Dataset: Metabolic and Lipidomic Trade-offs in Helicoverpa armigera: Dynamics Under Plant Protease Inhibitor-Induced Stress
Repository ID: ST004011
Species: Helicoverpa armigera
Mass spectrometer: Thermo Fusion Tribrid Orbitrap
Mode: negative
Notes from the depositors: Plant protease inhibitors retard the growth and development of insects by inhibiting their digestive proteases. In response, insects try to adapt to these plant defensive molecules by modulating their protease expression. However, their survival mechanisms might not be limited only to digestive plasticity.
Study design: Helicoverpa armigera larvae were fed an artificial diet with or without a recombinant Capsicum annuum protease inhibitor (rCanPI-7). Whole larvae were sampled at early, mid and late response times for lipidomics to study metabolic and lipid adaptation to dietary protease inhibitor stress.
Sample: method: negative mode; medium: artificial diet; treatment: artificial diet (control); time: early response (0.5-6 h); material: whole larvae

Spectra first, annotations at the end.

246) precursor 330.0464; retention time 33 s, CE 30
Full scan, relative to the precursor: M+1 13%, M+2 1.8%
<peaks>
* [138.0194, 42%] C6H4NO3-
* [140.0351, 28%] C6H6NO3-
* [168.0300, 100%] C7H6NO4-
* [184.0249, 23%] C7H6NO5-
* [186.0406, 30%] C7H8NO5-
* [198.0406, 48%] C8H8NO5-
* [226.0355, 37%] C9H8NO6-
* [242.0304, 25%] C9H8NO7- (loss of C3H4O3)
* [270.0255, 97%] C10H8NO8- (loss of C2H4O2)
* [330.0464, 87%] precursor
</peaks>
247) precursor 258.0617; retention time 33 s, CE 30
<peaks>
* [140.0351, 27%] C6H6NO3-
* [168.0300, 100%] C7H6NO4- (loss of C3H6O3)
* [178.0872, 19%]
* [180.0301, 47%] C8H6NO4- (loss of C2H6O3)
* [198.0406, 81%] C8H8NO5- (loss of C2H4O2)
* [219.8453, 51%]
* [221.8423, 99%]
* [228.0512, 20%] C9H10NO6- (loss of CH2O)
* [240.0513, 19%] C10H10NO6- (loss of H2O)
* [258.0616, 20%] precursor
</peaks>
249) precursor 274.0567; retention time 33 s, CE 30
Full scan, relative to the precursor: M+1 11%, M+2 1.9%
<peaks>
* [99.0085, 55%] C4H3O3-
* [112.0038, 100%] C4H2NO3-
* [114.0194, 27%] C4H4NO3-
* [126.0195, 32%] C5H4NO3-
* [159.0297, 32%] C6H7O5-
* [172.0250, 24%] C6H6NO5-
* [174.0405, 32%] C6H8NO5-
* [184.0249, 24%] C7H6NO5- (loss of C3H6O3)
* [194.0821, 43%]
* [244.0459, 50%] C9H10NO7- (loss of CH2O)
</peaks>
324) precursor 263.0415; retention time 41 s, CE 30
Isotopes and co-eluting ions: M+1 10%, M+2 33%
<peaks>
* [89.0242, 100%] C3H5O3-
* [99.0086, 3%]
* [112.9880, 8%] C4HO4-
* [135.0298, 2%]
* [142.9984, 12%] C5H3O5-
</peaks>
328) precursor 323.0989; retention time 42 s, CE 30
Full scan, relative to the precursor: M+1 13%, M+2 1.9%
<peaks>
* [89.0242, 100%] C3H5O3-
* [99.0086, 45%] C4H3O3-
* [111.0086, 9%] C5H3O3-
* [112.9878, 58%] C4HO4-
* [114.0194, 14%]
* [118.0508, 6%]
* [142.9984, 52%] C5H3O5-
* [154.9750, 9%]
* [173.0090, 21%] C6H5O6-
* [174.0405, 9%]
</peaks>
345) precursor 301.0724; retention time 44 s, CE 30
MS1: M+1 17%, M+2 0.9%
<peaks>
* [211.0400, 11%] C13H7O3- (loss of C3H6O3)
* [224.0478, 4%] C14H8O3-•
* [225.0556, 2%] C14H9O3- (loss of C2H4O3)
* [241.0505, 9%] C14H9O4- (loss of C2H4O2)
* [242.0583, 10%] C14H10O4-•
* [255.0663, 3%] C15H11O4- (loss of CH2O2)
* [269.0455, 27%] C15H9O5- (loss of CH4O)
* [281.0452, 1%]
* [283.0611, 7%] C16H11O5- (loss of H2O)
* [301.0716, 100%] precursor
</peaks>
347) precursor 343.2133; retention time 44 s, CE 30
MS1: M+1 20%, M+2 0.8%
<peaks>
* [95.0501, 5%] C6H7O-
* [171.1024, 24%] C9H15O3-
* [201.1133, 13%] C10H17O4-
* [209.1181, 11%] C12H17O3-
* [211.1340, 15%] C12H19O3-
* [229.1443, 19%] C12H21O4-
* [237.1493, 6%] C14H21O3-
* [289.1809, 5%] C18H25O3- (loss of 3 H2O)
* [325.2020, 11%] C18H29O5- (loss of H2O)
* [343.2123, 100%] precursor
</peaks>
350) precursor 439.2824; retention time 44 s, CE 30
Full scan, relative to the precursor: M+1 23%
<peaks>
* [89.0242, 22%] C3H5O3-
* [101.0716, 3%] C4H9N2O-
* [109.0405, 6%] C5H5N2O-
* [127.0511, 70%] C5H7N2O2-
* [128.0351, 9%] C5H6NO3-
* [145.0616, 61%] C5H9N2O3-
* [289.2281, 5%] C18H29N2O-
* [315.2440, 12%] C20H31N2O-
* [421.2709, 13%] C23H37N2O5- (loss of H2O)
* [439.2809, 100%] precursor
</peaks>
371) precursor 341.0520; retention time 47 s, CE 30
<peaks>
* [89.0243, 9%] C3H5O3-
* [108.0215, 6%]
* [113.0606, 3%]
* [142.9983, 15%] C5H3O5-
* [152.0109, 4%]
* [154.0621, 3%]
* [167.0348, 100%] C8H7O4-
* [171.1025, 6%]
* [201.1132, 5%]
* [209.1181, 7%]
</peaks>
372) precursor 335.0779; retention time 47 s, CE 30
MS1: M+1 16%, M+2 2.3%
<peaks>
* [108.0216, 6%]
* [152.0112, 6%]
* [167.0348, 100%] C8H7O4-
</peaks>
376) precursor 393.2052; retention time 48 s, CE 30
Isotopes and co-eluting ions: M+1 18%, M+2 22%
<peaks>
* [78.9588, 100%] O3P-
* [96.9694, 31%] H2O4P-
* [185.1181, 4%] C10H17O3-
* [333.0769, 3%]
* [361.0715, 3%]
* [375.0871, 5%]
* [393.2053, 8%] precursor
</peaks>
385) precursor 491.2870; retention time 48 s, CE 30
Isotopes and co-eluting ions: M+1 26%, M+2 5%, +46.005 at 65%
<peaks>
* [89.0242, 27%] C3H5O3-
* [101.0242, 6%] C4H5O3-
* [119.0347, 6%] C4H7O4-
* [135.0295, 9%] C4H7O5-
* [154.0614, 6%]
* [167.0344, 7%] C8H7O4-
* [293.2119, 16%] C18H29O3-
* [311.2227, 21%] C18H31O4-
* [329.2329, 29%] C18H33O5-
* [491.2867, 100%] precursor
</peaks>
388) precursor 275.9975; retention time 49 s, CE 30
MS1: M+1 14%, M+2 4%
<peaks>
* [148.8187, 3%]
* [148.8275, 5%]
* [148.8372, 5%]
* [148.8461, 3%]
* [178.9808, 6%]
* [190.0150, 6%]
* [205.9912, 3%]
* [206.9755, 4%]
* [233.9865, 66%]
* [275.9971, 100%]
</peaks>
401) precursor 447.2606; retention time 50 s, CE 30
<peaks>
* [89.0239, 14%] C3H5O3-
* [133.0505, 100%] C5H9O4-
* [155.1071, 26%] C9H15O2-
* [171.1021, 22%] C9H15O3-
* [180.0658, 26%]
* [209.1181, 79%] C12H17O3-
* [227.1292, 11%] C12H19O4-
* [309.2060, 23%] C18H29O4-
* [327.2172, 63%] C18H31O5-
* [408.1350, 9%]
</peaks>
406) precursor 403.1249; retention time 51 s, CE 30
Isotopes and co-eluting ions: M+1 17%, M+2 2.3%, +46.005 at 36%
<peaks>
* [89.0242, 100%] C3H5O3-
* [171.1023, 3%]
* [211.1344, 2%]
* [229.1443, 4%]
* [311.2235, 3%]
* [329.2332, 14%]
</peaks>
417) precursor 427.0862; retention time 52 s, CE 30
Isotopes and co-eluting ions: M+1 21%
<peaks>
* [78.9588, 9%]
* [96.9693, 18%]
* [112.9854, 100%] C2H2NaO4-
* [167.9765, 7%]
* [194.8801, 7%]
* [322.7182, 7%]
* [343.2129, 10%]
* [384.3932, 6%]
* [406.2462, 9%]
</peaks>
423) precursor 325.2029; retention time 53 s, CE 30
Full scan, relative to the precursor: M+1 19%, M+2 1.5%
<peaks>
* [109.0658, 24%] C7H9O-
* [171.1024, 61%] C9H15O3-
* [183.1025, 32%] C10H15O3-
* [197.1182, 39%] C11H17O3-
* [209.1183, 26%] C12H17O3-
* [211.1339, 29%] C12H19O3-
* [223.1336, 24%] C13H19O3-
* [289.1808, 100%] C18H25O3- (loss of 2 H2O)
* [307.1913, 45%] C18H27O4- (loss of H2O)
* [325.2019, 67%] precursor
</peaks>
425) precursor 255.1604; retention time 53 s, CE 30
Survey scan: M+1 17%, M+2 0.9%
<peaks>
* [83.0497, 35%] C5H7O-
* [99.0810, 37%] C6H11O-
* [111.0814, 77%] C7H11O-
* [113.0603, 34%] C6H9O2-
* [113.0967, 44%] C7H13O-
* [129.0917, 29%] C7H13O2-
* [137.0970, 29%] C9H13O-
* [139.1125, 38%] C9H15O-
* [167.1075, 28%] C10H15O2- (loss of C4H8O2)
* [175.1491, 100%] C13H19- (loss of CH4O4)
</peaks>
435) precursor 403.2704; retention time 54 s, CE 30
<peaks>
* [89.0242, 100%] C3H5O3-
* [135.0297, 3%]
* [171.1023, 10%] C9H15O3-
* [211.1337, 6%] C12H19O3-
* [229.1444, 7%] C12H21O4-
* [293.2112, 5%] C18H29O3-
* [303.1822, 4%]
* [311.2225, 8%] C18H31O4- (loss of C3H8O3)
* [329.2334, 41%] C18H33O5- (loss of C3H6O2)
* [403.2692, 15%] precursor
</peaks>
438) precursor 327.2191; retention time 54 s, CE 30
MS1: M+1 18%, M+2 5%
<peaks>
* [137.0970, 22%] C9H13O-
* [155.1076, 21%] C9H15O2-
* [171.1025, 69%] C9H15O3-
* [185.1181, 25%] C10H17O3-
* [197.1182, 46%] C11H17O3-
* [201.1131, 32%] C10H17O4-
* [209.1182, 57%] C12H17O3-
* [291.1967, 31%] C18H27O3- (loss of 2 H2O)
* [309.2071, 19%] C18H29O4- (loss of H2O)
* [327.2176, 100%] precursor
</peaks>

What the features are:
246 (330.0464): Level 4: C12H12NO10-.
247 (258.0617): Ion formula C10H12NO7-; adduct and structure open.
249 (274.0567): Ion formula C10H12NO8-; adduct and structure open. (p = 0.97)
324 (263.0415): Ion formula C9H11O9-; adduct and structure open. (p = 0.96).
Candidates for C9H12O9 [M-H]-, with the chance of each: CC(O)C(=O)OC(O)(CO)C1OC(=O)C(O)=C1O, p=0.07; CC(O)C(=O)OC1(CO)OC(=O)C(CO)OC1=O, p=0.07; something else, p=0.86
328 (323.0989): Ion formula C12H19O10-; adduct and structure open.
345 (301.0724): Ion formula C16H13O6-; adduct and structure open.
347 (343.2133): Ion formula C18H31O6-; adduct and structure open.
350 (439.2824): C23H39N2O6-; most likely C23H40N2O6 as [M-H]-. No structure assigned. Likely class: Carboxylic acids and derivatives.
371 (341.0520): C14H13O10-; most likely C14H14O10 as [M-H]-. No structure assigned. (p = 0.93)
372 (335.0779): Ion formula C16H15O8-; adduct and structure open. Likely class: Benzene and substituted derivatives. (p = 0.98)
376 (393.2052): C18H34O7P-; most likely C18H35O7P as [M-H]-. No structure assigned. (p = 0.98)
385 (491.2870): C24H43O10-; most likely C24H44O10 as [M-H]-. No structure assigned. Likely class: Fatty Acyls. (p = 0.94)
388 (275.9975): C12H6NO5S-; most likely C12H7NO5S as [M-H]-. No structure assigned.
401 (447.2606): Ion formula C22H39O9-; adduct and structure open. Likely class: Fatty Acyls.
406 (403.1249): Ion formula C17H23O11-; adduct and structure open. (p = 0.93)
417 (427.0862): Ion formula C16H20NaO12-; adduct and structure open. This ion alone may not settle the call. (p = 0.92)
423 (325.2029): Ion formula C18H29O5-; adduct and structure open. (p = 1.00)
425 (255.1604): Ion formula C14H23O4-; adduct and structure open.
435 (403.2704): Ion formula C21H39O7-; adduct and structure open. Likely class: Fatty Acyls. (p = 1.00)
438 (327.2191): C18H31O5-; most likely C18H32O5 as [M-H]-. No structure assigned. (p = 0.99)
